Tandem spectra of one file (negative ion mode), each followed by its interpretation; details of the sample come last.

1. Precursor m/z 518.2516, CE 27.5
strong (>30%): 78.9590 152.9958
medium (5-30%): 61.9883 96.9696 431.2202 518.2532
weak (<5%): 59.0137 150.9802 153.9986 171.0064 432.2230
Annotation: Ion formula C24H41NO9P-; adduct and structure open. Confidence 1.00.
Peaks:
  518.2532 = precursor
  431.2202 = C21H36O7P- (C3H5NO2 lost)
  171.0064 = C3H8O6P-
  152.9958 = C3H6O5P-
  96.9696 = H2O4P-
  78.9590 = O3P-

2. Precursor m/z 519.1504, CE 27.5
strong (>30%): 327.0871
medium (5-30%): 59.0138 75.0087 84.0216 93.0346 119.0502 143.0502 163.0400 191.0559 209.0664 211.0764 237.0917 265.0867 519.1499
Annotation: C25H27O12-; most likely C25H28O12 as [M-H]-. No structure assigned. Confidence 1.00.
Peaks:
  519.1499 = precursor
  327.0871 = C18H15O6-
  265.0867 = C17H13O3-
  237.0917 = C16H13O2-
  211.0764 = C14H11O2-
  209.0664 = C7H13O7-
  191.0559 = C7H11O6-
  163.0400 = C9H7O3-
  143.0502 = C10H7O-
  119.0502 = C8H7O-
  93.0346 = C6H5O-
  75.0087 = C2H3O3-
  59.0138 = C2H3O2-

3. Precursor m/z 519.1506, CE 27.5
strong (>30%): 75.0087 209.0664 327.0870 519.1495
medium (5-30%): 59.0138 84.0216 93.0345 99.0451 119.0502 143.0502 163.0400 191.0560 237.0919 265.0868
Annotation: Ion formula C25H27O12-; adduct and structure open. Confidence 1.00.
Peaks:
  519.1495 = precursor
  327.0870 = C18H15O6-
  265.0868 = C17H13O3-
  237.0919 = C16H13O2-
  209.0664 = C7H13O7-
  191.0560 = C7H11O6-
  163.0400 = C9H7O3-
  143.0502 = C10H7O-
  119.0502 = C8H7O-
  99.0451 = C5H7O2-
  93.0345 = C6H5O-
  75.0087 = C2H3O3-
  59.0138 = C2H3O2-

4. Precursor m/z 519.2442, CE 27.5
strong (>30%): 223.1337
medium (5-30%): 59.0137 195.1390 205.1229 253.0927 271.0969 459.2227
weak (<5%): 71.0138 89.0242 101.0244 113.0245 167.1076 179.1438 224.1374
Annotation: Ion formula C24H39O12-; adduct and structure open. Confidence 0.98.
Peaks:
  459.2227 = C22H35O10- (C2H4O2 lost)
  253.0927 = C9H17O8-
  223.1337 = C13H19O3-
  205.1229 = C13H17O2-
  195.1390 = C12H19O2-
  101.0244 = C4H5O3-
  71.0138 = C3H3O2-
  59.0137 = C2H3O2-

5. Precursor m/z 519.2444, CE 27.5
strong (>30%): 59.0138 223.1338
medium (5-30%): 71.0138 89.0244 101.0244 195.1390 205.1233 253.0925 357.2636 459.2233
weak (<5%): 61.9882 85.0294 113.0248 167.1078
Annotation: Ion formula C24H39O12-; adduct and structure open. Confidence 0.98.
Peaks:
  459.2233 = C22H35O10- (C2H4O2 lost)
  253.0925 = C9H17O8-
  223.1338 = C13H19O3-
  205.1233 = C13H17O2-
  195.1390 = C12H19O2-
  113.0248 = C5H5O3-
  101.0244 = C4H5O3-
  89.0244 = C3H5O3-
  85.0294 = C4H5O2-
  71.0138 = C3H3O2-
  59.0138 = C2H3O2-

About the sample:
Organism listed for the study: Robinia pseudoacacia
MS platform: Q Exactive
Study: Reference metabolome of Robinia pseudoacacia, several tissues, redundant spectra removed
